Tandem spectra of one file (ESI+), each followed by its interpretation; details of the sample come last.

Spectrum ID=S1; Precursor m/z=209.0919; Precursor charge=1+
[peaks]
1. 94.065; 100.0 C6H8N+ from *c1ccccc1N
2. 146.060; 76.0 C9H8NO+
3. 192.065; 53.0 C10H10NO3+
4. 136.076; 41.9 C8H10NO+ from *CC(=O)c1ccccc1N
5. 174.055; 32.3 C10H8NO2+
6. 120.044; 32.2 C7H6NO+ from *C(=O)c1ccccc1N
7. 118.065; 32.2 C8H8N+
8. 74.024; 24.7 C2H4NO2+
9. 150.055; 19.8 C8H8NO2+
10. 132.044; 12.7 C8H6NO+
//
Putatively Kynurenine (C10H12N2O3, [M+H]+): c1ccc(C(=O)CC(N)C(=O)O)c(N)c1. Class: Organic oxygen compounds > Organooxygen compounds. RT 1.5 min.

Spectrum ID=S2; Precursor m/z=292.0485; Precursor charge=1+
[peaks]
1. 292.048; 100.0 C10H14NO7S+ (precursor)
2. 147.044; 95.7 C9H7O2+
3. 188.001; 68.3 C6H6NO4S+
4. 132.011; 63.5 C4H6NO2S+
5. 204.102; 59.5
6. 72.081; 52.1 C4H10N+
7. 129.996; 45.1 C4H4NO2S+
8. 120.011; 36.7 C3H6NO2S+
9. 190.017; 30.7 C6H8NO4S+
10. 218.011; 29.9 C7H8NO5S+
//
Ion formula probably C10H14NO7S+. RT 1.2 min.

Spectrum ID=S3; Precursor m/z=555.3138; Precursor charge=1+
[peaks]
1. 70.065; 100.0 C4H8N+
2. 555.314; 69.8 C25H43N6O8+ (precursor)
3. 329.218; 39.7 C15H29N4O4+
4. 144.102; 28.1 C7H14NO2+
5. 84.081; 23.1 C5H10N+
6. 161.129; 23.0 C7H17N2O2+
7. 129.103; 17.4 C6H13N2O+
8. 232.166; 15.0
9. 141.102; 11.6 C7H13N2O+
10. 199.108; 9.7 C9H15N2O3+
//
Ion C25H43N6O8+, likely [M+H]+ of C25H42N6O8; structure open. Likely class: Polypeptides. RT 1.2 min.
Candidates for C25H42N6O8 [M+H]+, with the chance of each: COC(=O)C(CCCCN)NC(=O)C(C)NC(=O)C1CCCN1C(=O)C(CCC(=O)O)NC(=O)C1CCCN1 (in silico), p=0.12 | something else, p=0.88

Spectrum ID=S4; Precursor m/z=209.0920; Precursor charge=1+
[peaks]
1. 94.065; 100.0 C6H8N+ from *c1ccccc1N
2. 146.060; 65.5 C9H8NO+
3. 192.065; 46.6 C10H10NO3+
4. 120.044; 34.2 C7H6NO+ from *C(=O)c1ccccc1N
5. 136.076; 33.2 C8H10NO+ from *CC(=O)c1ccccc1N
6. 118.065; 32.3 C8H8N+
7. 174.055; 31.6 C10H8NO2+
8. 74.024; 23.4 C2H4NO2+
9. 150.055; 20.3 C8H8NO2+
10. 99.008; 11.6 C4H3O3+
//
[M+H]+ of Kynurenine (C10H12N2O3); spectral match. Nc1ccccc1C(=O)CC(N)C(=O)O. RT 1.2 min.

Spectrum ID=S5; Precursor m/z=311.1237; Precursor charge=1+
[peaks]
1. 136.076; 100.0 C8H10NO+
2. 182.081; 79.0 C9H12NO3+
3. 70.065; 76.5
4. 165.055; 72.0 C9H9O3+
5. 84.044; 66.4 C4H6NO+
6. 123.044; 37.3 C7H7O2+
7. 119.049; 30.2 C8H7O+
8. 213.124; 26.5
9. 147.043; 18.3 C9H7O2+
10. 311.125; 15.9 C14H19N2O6+ (precursor)
//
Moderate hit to Glutamyltyrosine, NC(CCC(=O)NC(Cc1ccc(O)cc1)C(=O)O)C(=O)O; C14H18N2O6 as [M+H]+. The formula is firmer than the structure. RT 1.2 min.

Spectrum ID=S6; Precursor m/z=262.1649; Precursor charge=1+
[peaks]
1. 85.028; 100.0 C4H5O2+
2. 262.165; 74.3 C12H24NO5+ (precursor)
3. 145.050; 10.3 C6H9O4+
4. 59.049; 10.1 C3H7O+
5. 60.081; 8.3 C3H10N+
6. 70.065; 6.3 C4H8N+
7. 244.082; 3.7
8. 144.102; 3.5
9. 226.071; 2.9
10. 185.081; 2.2
//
Fragments are those of a acylcarnitine. Mass fits CAR 5:0;O, C12H23NO5, as [M+H]+. Only the carbons, unsaturation and extra oxygens of the chain are known. RT 1.3 min.

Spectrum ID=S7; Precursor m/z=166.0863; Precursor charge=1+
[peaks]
1. 120.081; 100.0 C8H10N+
2. 103.054; 7.6 C8H7+
3. 149.046; 6.3
4. 110.035; 3.3
5. 128.046; 2.8
6. 131.049; 2.7 C9H7O+
7. 107.049; 2.4 C7H7O+
//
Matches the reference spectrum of Phenylalanine. Formula C9H11NO2, ion [M+H]+, structure NC(Cc1ccccc1)C(=O)O. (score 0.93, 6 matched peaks). RT 1.3 min.

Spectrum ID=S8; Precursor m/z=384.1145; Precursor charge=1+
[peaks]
1. 252.072; 100.0 C9H10N5O4+ from *n1cnc2c(NC(CC(=O)O)C(=O)O)ncnc21
2. 162.077; 31.9 C7H8N5+
3. 384.114; 30.8 C14H18N5O8+ (precursor)
4. 192.051; 19.0 C7H6N5O2+
5. 136.062; 17.3 C5H6N5+ protonated adenine
6. 188.057; 12.7 C8H6N5O+
7. 234.062; 10.3 C9H8N5O3+
8. 206.067; 4.9 C8H8N5O2+
9. 110.071; 4.4
10. 148.062; 3.7 C6H6N5+
//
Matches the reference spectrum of S-N6-succinyladenosine. Formula C14H17N5O8, ion [M+H]+, structure O=C(O)CC(Nc1ncnc2c1ncn2C1OC(CO)C(O)C1O)C(=O)O. (Nucleosides, nucleotides, and analogues / Purine nucleosides). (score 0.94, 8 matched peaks). RT 1.3 min.

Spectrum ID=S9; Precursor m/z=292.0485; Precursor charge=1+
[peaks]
1. 292.048; 100.0 C10H14NO7S+ (precursor)
2. 188.001; 82.3 C6H6NO4S+
3. 132.012; 74.3 C4H6NO2S+
4. 147.044; 52.5 C9H7O2+
5. 129.996; 50.4 C4H4NO2S+
6. 204.102; 43.1
7. 120.011; 37.7 C3H6NO2S+
8. 144.011; 37.7 C5H6NO2S+
9. 72.081; 34.9 C4H10N+
10. 190.016; 32.9 C6H8NO4S+
//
Ion formula probably C10H14NO7S+. Likely class: Carboxylic acids and derivatives. RT 1.4 min.

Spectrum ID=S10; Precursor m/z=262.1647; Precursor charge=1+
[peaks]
1. 85.028; 100.0 C4H5O2+
2. 262.165; 63.9 C12H24NO5+ (precursor)
3. 145.049; 10.2 C6H9O4+
4. 59.049; 9.4 C3H7O+
5. 60.081; 8.0 C3H10N+
6. 86.096; 5.3 C5H12N+
7. 70.065; 4.5 C4H8N+
8. 144.102; 3.3
9. 87.100; 2.9
10. 244.081; 2.8
//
[M+H]+ of CAR 5:0;O, C12H23NO5 (rule-based lipid annotation). RT 1.1 min.

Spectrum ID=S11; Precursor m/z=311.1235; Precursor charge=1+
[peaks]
1. 136.076; 100.0 C8H10NO+ tyrosine immonium
2. 182.081; 80.9 C9H12NO3+ from *NC(Cc1ccc(O)cc1)C(=O)O
3. 84.044; 66.5 C4H6NO+
4. 165.054; 65.6 C9H9O3+ from *C(Cc1ccc(O)cc1)C(=O)O
5. 123.044; 48.5 C7H7O2+
6. 119.049; 31.2 C8H7O+
7. 70.065; 26.0
8. 147.044; 21.4 C9H7O2+
9. 311.124; 18.7 C14H19N2O6+ (precursor)
10. 130.050; 14.6 C5H8NO3+ from *C(=O)CCC(N)C(=O)O
//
Level 2: Glutamyltyrosine | C14H18N2O6 | [M+H]+ | NC(CCC(=O)NC(Cc1ccc(O)cc1)C(=O)O)C(=O)O. RT 1.5 min.

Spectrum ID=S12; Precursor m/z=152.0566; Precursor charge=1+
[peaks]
1. 152.057; 100.0 C5H6N5O+ (precursor)
2. 135.030; 10.6 C5H3N4O+
3. 110.035; 7.8 C4H4N3O+
4. 128.045; 3.3
5. 109.051; 1.3 C4H5N4+
6. 88.004; 1.3
7. 97.009; 1.2
8. 107.035; 0.5 C4H3N4+
9. 136.013; 0.5
//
Ion formula C5H6N5O+; adduct and structure open. Likely class: Imidazopyrimidines. RT 1.0 min.

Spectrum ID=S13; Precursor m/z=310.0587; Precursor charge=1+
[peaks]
1. 292.048; 100.0 C10H14NO7S+
2. 70.065; 81.2 C4H8N+
3. 132.011; 50.2 C4H6NO2S+
4. 188.001; 48.4 C6H6NO4S+
5. 190.017; 48.1 C6H8NO4S+
6. 144.011; 44.6 C5H6NO2S+
7. 213.123; 35.0
8. 232.027; 33.4 C8H10NO5S+
9. 129.996; 30.0 C4H4NO2S+
10. 218.012; 26.3 C7H8NO5S+
//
Ion C10H16NO8S+, likely [M+H]+ of C10H15NO8S; structure open. RT 1.2 min.

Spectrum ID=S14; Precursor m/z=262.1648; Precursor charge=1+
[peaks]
1. 85.028; 100.0 C4H5O2+
2. 262.165; 68.5 C12H24NO5+ (precursor)
3. 145.049; 11.2 C6H9O4+
4. 59.049; 9.5 C3H7O+
5. 60.081; 9.1 C3H10N+
6. 70.065; 3.8
7. 144.102; 3.4
8. 185.081; 2.2
//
CAR 5:0;O, C12H23NO5, [M+H]+; acylcarnitine by its class-specific fragments. RT 1.2 min.

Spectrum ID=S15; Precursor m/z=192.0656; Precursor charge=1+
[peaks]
1. 146.060; 100.0 C9H8NO+
2. 94.065; 25.5 C6H8N+
3. 174.055; 23.2 C10H8NO2+
4. 150.055; 19.2 C8H8NO2+
5. 132.044; 18.2 C8H6NO+
6. 104.050; 16.0 C7H6N+
7. 99.008; 12.5 C4H3O3+
8. 192.065; 10.6 C10H10NO3+ (precursor)
9. 146.027; 9.2
10. 118.065; 6.2 C8H8N+
//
Ion formula C10H10NO3+; adduct and structure open. RT 1.3 min.

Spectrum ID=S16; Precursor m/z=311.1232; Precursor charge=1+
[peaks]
1. 136.076; 100.0 C8H10NO+ tyrosine immonium
2. 182.081; 84.2 C9H12NO3+ from *NC(Cc1ccc(O)cc1)C(=O)O
3. 165.055; 70.4 C9H9O3+ from *C(Cc1ccc(O)cc1)C(=O)O
4. 84.044; 68.7 C4H6NO+
5. 123.044; 47.7 C7H7O2+
6. 119.049; 30.6 C8H7O+
7. 70.065; 28.7
8. 311.123; 21.3 C14H19N2O6+ (precursor)
9. 147.044; 16.2 C9H7O2+
10. 130.050; 14.0 C5H8NO3+ from *C(=O)CCC(N)C(=O)O
//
Neutral formula C14H18N2O6 ([M+H]+); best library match Glutamyltyrosine, SMILES NC(CCC(=O)NC(Cc1ccc(O)cc1)C(=O)O)C(=O)O. RT 1.4 min.

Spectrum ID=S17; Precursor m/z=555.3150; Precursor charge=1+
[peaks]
1. 70.065; 100.0 C4H8N+
2. 555.313; 48.5 C25H43N6O8+ (precursor)
3. 329.219; 30.7 C15H29N4O4+
4. 144.102; 28.0 C7H14NO2+
5. 84.081; 23.3 C5H10N+
6. 161.128; 20.7 C7H17N2O2+
7. 129.102; 17.2 C6H13N2O+
8. 232.165; 16.8 C10H22N3O3+
9. 141.103; 11.6 C7H13N2O+
10. 199.108; 11.4 C9H15N2O3+
//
Ion C25H43N6O8+, likely [M+H]+ of C25H42N6O8; structure open. Likely class: Polypeptides. RT 1.1 min.
Candidates for C25H42N6O8 [M+H]+, with the chance of each: COC(=O)C(CCCCN)NC(=O)C(C)NC(=O)C1CCCN1C(=O)C(CCC(=O)O)NC(=O)C1CCCN1 (in silico), p=0.12 | something else, p=0.88

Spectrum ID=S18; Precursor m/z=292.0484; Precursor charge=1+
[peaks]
1. 292.048; 100.0 C10H14NO7S+ (precursor)
2. 188.001; 67.6 C6H6NO4S+
3. 132.011; 66.2 C4H6NO2S+
4. 147.044; 46.8 C9H7O2+
5. 190.017; 45.6 C6H8NO4S+
6. 144.011; 37.7 C5H6NO2S+
7. 129.996; 36.1 C4H4NO2S+
8. 72.081; 33.4 C4H10N+
9. 120.011; 30.8 C3H6NO2S+
10. 86.006; 29.0 C3H4NS+
//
Ion formula probably C10H14NO7S+. Likely class: Carboxylic acids and derivatives. RT 1.3 min.

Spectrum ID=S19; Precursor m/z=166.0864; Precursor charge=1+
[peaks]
1. 120.081; 100.0 C8H10N+
2. 103.054; 8.6 C8H7+
3. 166.086; 5.8 C9H12NO2+ (precursor)
4. 149.046; 3.1
5. 93.070; 2.3 C7H9+
6. 131.049; 2.1 C9H7O+
//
Neutral formula C9H11NO2 ([M+H]+); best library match Phenylalanine, SMILES NC(Cc1ccccc1)C(=O)O. RT 1.2 min.

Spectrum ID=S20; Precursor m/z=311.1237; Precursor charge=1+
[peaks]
1. 136.076; 100.0 C8H10NO+ tyrosine immonium
2. 182.081; 89.7 C9H12NO3+ from *NC(Cc1ccc(O)cc1)C(=O)O
3. 165.055; 77.6 C9H9O3+ from *C(Cc1ccc(O)cc1)C(=O)O
4. 84.044; 73.7 C4H6NO+
5. 123.044; 48.0 C7H7O2+
6. 70.065; 45.2
7. 119.049; 38.2 C8H7O+
8. 147.044; 24.9 C9H7O2+
9. 311.123; 22.0 C14H19N2O6+ (precursor)
10. 213.123; 15.3
//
Neutral formula C14H18N2O6 ([M+H]+); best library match Glutamyltyrosine, SMILES C(CC(N)C(=O)O)C(=O)NC(Cc1ccc(O)cc1)C(=O)O. Class: Organic acids and derivatives > Carboxylic acids and derivatives. RT 1.4 min.

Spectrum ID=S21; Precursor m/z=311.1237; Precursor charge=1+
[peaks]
1. 136.076; 100.0 C8H10NO+
2. 165.055; 88.5 C9H9O3+
3. 70.065; 87.0
4. 182.081; 80.6 C9H12NO3+
5. 84.044; 66.3 C4H6NO+
6. 123.044; 45.1 C7H7O2+
7. 147.044; 28.9 C9H7O2+
8. 119.049; 25.6 C8H7O+
9. 293.052; 25.4
10. 213.124; 23.9
//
Level 3: C14H18N2O6 | [M+H]+ | Glutamyltyrosine or isomer | NC(CCC(=O)NC(Cc1ccc(O)cc1)C(=O)O)C(=O)O. RT 1.2 min.

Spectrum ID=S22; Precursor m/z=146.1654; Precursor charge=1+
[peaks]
1. 72.081; 100.0 C4H10N+ from *CCCCN
2. 112.112; 23.9
3. 129.139; 12.0 C7H17N2+
4. 146.165; 10.4 C7H20N3+ (precursor)
5. 86.060; 7.8
6. 58.065; 6.6 C3H8N+
7. 75.092; 6.2 C3H11N2+
8. 84.081; 5.8
9. 118.065; 2.5
//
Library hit: spermidine; C7H19N3; [M+H]+; C(CN)CCNCCCN. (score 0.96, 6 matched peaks). RT 1.1 min.

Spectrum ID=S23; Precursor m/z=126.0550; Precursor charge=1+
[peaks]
1. 126.055; 100.0 C6H8NO2+ (precursor)
2. 108.044; 95.2 C6H6NO+
3. 80.049; 25.2 C5H6N+
4. 84.044; 18.6 C4H6NO+
5. 84.960; 10.7
6. 98.060; 10.3 C5H8NO+
7. 70.065; 6.3 C4H8N+
8. 81.034; 5.7 C5H5O+
9. 55.054; 5.0 C4H7+
10. 84.081; 3.9
//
Ion formula C6H8NO2+; adduct and structure open. RT 1.5 min.

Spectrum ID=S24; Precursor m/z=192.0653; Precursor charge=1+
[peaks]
1. 146.060; 100.0 C9H8NO+
2. 174.055; 27.0 C10H8NO2+
3. 94.065; 25.0 C6H8N+
4. 132.044; 22.0 C8H6NO+
5. 150.055; 16.4 C8H8NO2+
6. 104.049; 16.3 C7H6N+
7. 192.066; 12.6 C10H10NO3+ (precursor)
8. 99.007; 11.7 C4H3O3+
9. 118.065; 5.8 C8H8N+
10. 146.096; 4.4
//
Ion formula C10H10NO3+; adduct and structure open. RT 1.4 min.

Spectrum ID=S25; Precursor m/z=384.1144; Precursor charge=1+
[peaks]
1. 252.072; 100.0 C9H10N5O4+ from *n1cnc2c(NC(CC(=O)O)C(=O)O)ncnc21
2. 162.077; 35.4 C7H8N5+
3. 384.114; 33.0 C14H18N5O8+ (precursor)
4. 136.062; 16.3 C5H6N5+ protonated adenine
5. 192.051; 16.1 C7H6N5O2+
6. 188.057; 13.5 C8H6N5O+
7. 234.062; 13.0 C9H8N5O3+
8. 206.067; 7.2 C8H8N5O2+
9. 148.062; 5.4 C6H6N5+
10. 57.034; 2.7
//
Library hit: S-N6-succinyladenosine; C14H17N5O8; [M+H]+; O=C(O)CC(Nc1ncnc2c1ncn2C1OC(CO)C(O)C1O)C(=O)O. (Nucleosides, nucleotides, and analogues > Purine nucleosides). RT 1.4 min.

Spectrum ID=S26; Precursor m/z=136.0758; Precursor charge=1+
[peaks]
1. 118.065; 100.0 C8H8N+
2. 136.076; 97.8 C8H10NO+ (precursor)
3. 94.065; 14.6 C6H8N+
4. 119.049; 14.5 C8H7O+
5. 55.935; 12.3
6. 105.070; 9.7
7. 72.937; 9.3
8. 119.035; 7.6
9. 126.955; 7.5
10. 53.939; 7.0
//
Ion formula C8H10NO+; adduct and structure open. May be an in-source fragment. RT 1.4 min.

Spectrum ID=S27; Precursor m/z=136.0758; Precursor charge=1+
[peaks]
1. 136.076; 100.0 C8H10NO+ (precursor)
2. 118.065; 89.7 C8H8N+
3. 94.065; 14.4 C6H8N+
4. 119.049; 14.1 C8H7O+
5. 55.935; 12.0
6. 119.035; 11.7
7. 72.937; 9.6
8. 105.070; 7.9
9. 90.947; 5.5
10. 126.955; 5.0
//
Ion formula C8H10NO+; adduct and structure open. May be an in-source fragment. RT 1.3 min.

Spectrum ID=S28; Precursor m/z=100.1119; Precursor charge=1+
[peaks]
1. 83.085; 100.0 C6H11+
2. 55.054; 47.9 C4H7+
3. 100.112; 28.1 C6H14N+ (precursor)
//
Ion formula C6H14N+; adduct and structure open. RT 1.5 min.

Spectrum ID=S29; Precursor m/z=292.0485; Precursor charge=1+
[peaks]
1. 292.048; 100.0 C10H14NO7S+ (precursor)
2. 188.001; 75.3 C6H6NO4S+
3. 132.011; 69.3 C4H6NO2S+
4. 147.044; 66.2 C9H7O2+
5. 129.995; 51.4 C4H4NO2S+
6. 190.016; 42.1 C6H8NO4S+
7. 204.102; 38.9
8. 72.081; 36.9 C4H10N+
9. 144.011; 31.7 C5H6NO2S+
10. 120.011; 29.9 C3H6NO2S+
//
Ion formula probably C10H14NO7S+. Likely class: Carboxylic acids and derivatives. RT 1.2 min.

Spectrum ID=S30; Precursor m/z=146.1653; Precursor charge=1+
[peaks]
1. 72.081; 100.0 C4H10N+ from *CCCCN
2. 112.112; 24.0
3. 129.139; 11.8 C7H17N2+
4. 146.165; 11.7 C7H20N3+ (precursor)
5. 86.060; 7.0
6. 75.092; 6.4 C3H11N2+
7. 58.065; 6.3 C3H8N+
8. 84.081; 5.2
9. 118.065; 4.9
10. 100.112; 3.5
//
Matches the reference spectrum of spermidine. Formula C7H19N3, ion [M+H]+, structure C(CCN)CNCCCN. Isomers are not excluded. (Organic nitrogen compounds / Organonitrogen compounds). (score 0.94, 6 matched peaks). RT 1.2 min.

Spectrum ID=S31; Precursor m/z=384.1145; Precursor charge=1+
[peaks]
1. 252.072; 100.0 C9H10N5O4+ from *n1cnc2c(NC(CC(=O)O)C(=O)O)ncnc21
2. 384.114; 35.6 C14H18N5O8+ (precursor)
3. 162.077; 33.2 C7H8N5+
4. 192.051; 20.1 C7H6N5O2+
5. 136.062; 17.2 C5H6N5+ protonated adenine
6. 188.057; 12.8 C8H6N5O+
7. 234.062; 11.3 C9H8N5O3+
8. 206.067; 4.4 C8H8N5O2+
9. 148.062; 4.3 C6H6N5+
10. 57.034; 2.9
//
Level 2: S-N6-succinyladenosine | C14H17N5O8 | [M+H]+ | O=C(O)CC(Nc1ncnc2c1ncn2C1OC(CO)C(O)C1O)C(=O)O. Compound class: Nucleosides, nucleotides, and analogues > Purine nucleosides. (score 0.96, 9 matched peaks). RT 1.4 min.

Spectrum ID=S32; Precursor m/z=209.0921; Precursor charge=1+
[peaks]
1. 94.065; 100.0 C6H8N+ from *c1ccccc1N
2. 146.060; 76.7 C9H8NO+
3. 192.065; 46.6 C10H10NO3+
4. 136.076; 37.9 C8H10NO+ from *CC(=O)c1ccccc1N
5. 120.044; 32.6 C7H6NO+ from *C(=O)c1ccccc1N
6. 118.065; 32.2 C8H8N+
7. 174.055; 30.3 C10H8NO2+
8. 74.024; 27.0 C2H4NO2+
9. 150.055; 20.3 C8H8NO2+
10. 99.008; 14.0 C4H3O3+
//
[M+H]+, C10H12N2O3, Nc1ccccc1C(=O)CC(N)C(=O)O, Kynurenine [level 2]. Compound class: Organooxygen compounds. RT 1.3 min.

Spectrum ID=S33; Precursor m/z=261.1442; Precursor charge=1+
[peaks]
1. 86.096; 100.0 C5H12N+
2. 148.061; 23.0 C5H10NO4+
3. 261.144; 13.4 C11H21N2O5+ (precursor)
4. 84.044; 7.0 C4H6NO+
5. 102.055; 4.5 C4H8NO2+
6. 130.050; 4.2 C5H8NO3+
7. 84.081; 2.4 C5H10N+
8. 210.107; 2.1
//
[M+H]+ of C11H20N2O5. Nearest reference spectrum Leu-Glu, CC(C)CC(N)C(=O)NC(CCC(=O)O)C(=O)O; the fit is partial, so an isomer is as likely. Alternative with the same formula: Isoleucylglutamate (CCC(C)C(N)C(=O)NC(CCC(=O)O)C(=O)O). (Carboxylic acids and derivatives). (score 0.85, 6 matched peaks). RT 1.2 min.

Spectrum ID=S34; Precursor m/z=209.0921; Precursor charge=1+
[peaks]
1. 94.065; 100.0 C6H8N+ from *c1ccccc1N
2. 146.060; 74.0 C9H8NO+
3. 192.065; 54.1 C10H10NO3+
4. 136.076; 42.5 C8H10NO+ from *CC(=O)c1ccccc1N
5. 120.044; 34.0 C7H6NO+ from *C(=O)c1ccccc1N
6. 118.065; 33.3 C8H8N+
7. 174.055; 30.5 C10H8NO2+
8. 74.024; 25.3 C2H4NO2+
9. 150.055; 19.5 C8H8NO2+
10. 132.044; 13.2 C8H6NO+
//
C10H12N2O3, seen as [M+H]+. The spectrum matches Kynurenine, c1ccc(N)c(C(=O)CC(N)C(=O)O)c1 (MSI level 2). RT 1.4 min.

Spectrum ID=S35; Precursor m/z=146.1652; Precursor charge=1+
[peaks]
1. 72.081; 100.0 C4H10N+ from *CCCCN
2. 112.112; 23.0
3. 118.065; 18.7
4. 146.165; 11.2 C7H20N3+ (precursor)
5. 129.139; 10.7 C7H17N2+
6. 58.065; 8.1 C3H8N+
7. 100.112; 7.8
8. 84.081; 7.3
9. 75.092; 5.3 C3H11N2+
10. 91.054; 3.0
//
[M+H]+, C7H19N3, NCCCCNCCCN, spermidine [level 2] A positional isomer or stereoisomer could give the same spectrum. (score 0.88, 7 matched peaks). RT 1.5 min.

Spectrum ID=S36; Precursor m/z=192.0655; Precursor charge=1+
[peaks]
1. 146.060; 100.0 C9H8NO+
2. 174.055; 27.4 C10H8NO2+
3. 94.065; 26.6 C6H8N+
4. 132.044; 19.7 C8H6NO+
5. 150.055; 18.4 C8H8NO2+
6. 192.065; 16.2 C10H10NO3+ (precursor)
7. 104.049; 13.7 C7H6N+
8. 99.008; 13.3 C4H3O3+
9. 146.027; 7.3
10. 118.065; 6.3 C8H8N+
//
Ion formula C10H10NO3+; adduct and structure open. RT 1.3 min.

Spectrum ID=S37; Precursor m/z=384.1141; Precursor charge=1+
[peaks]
1. 252.072; 100.0 C9H10N5O4+ from *n1cnc2c(NC(CC(=O)O)C(=O)O)ncnc21
2. 162.077; 35.9 C7H8N5+
3. 384.114; 34.9 C14H18N5O8+ (precursor)
4. 192.051; 18.9 C7H6N5O2+
5. 136.062; 16.4 C5H6N5+ protonated adenine
6. 188.056; 11.4 C8H6N5O+
7. 234.062; 10.6
8. 206.067; 6.8 C8H8N5O2+
9. 148.062; 6.2 C6H6N5+
10. 57.034; 3.0
//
Putatively S-N6-succinyladenosine (C14H17N5O8, [M+H]+): O=C(O)CC(Nc1ncnc2c1ncn2C1OC(CO)C(O)C1O)C(=O)O. RT 1.5 min.

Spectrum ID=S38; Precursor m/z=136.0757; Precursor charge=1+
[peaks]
1. 118.065; 100.0 C8H8N+
2. 136.076; 92.0 C8H10NO+ (precursor)
3. 94.065; 13.5 C6H8N+
4. 119.049; 10.5 C8H7O+
5. 55.935; 9.4
6. 72.937; 9.3
7. 105.070; 7.5
8. 119.035; 6.7
9. 90.947; 6.3
10. 53.939; 5.3
//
Ion formula C8H10NO+; adduct and structure open. May be an in-source fragment. RT 1.5 min.

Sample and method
Organism: Mus musculus
MS platform: Q Exactive
Extract: 70% methanol
Material: ileum
Title: BAAT knockout mouse metabolome
Repository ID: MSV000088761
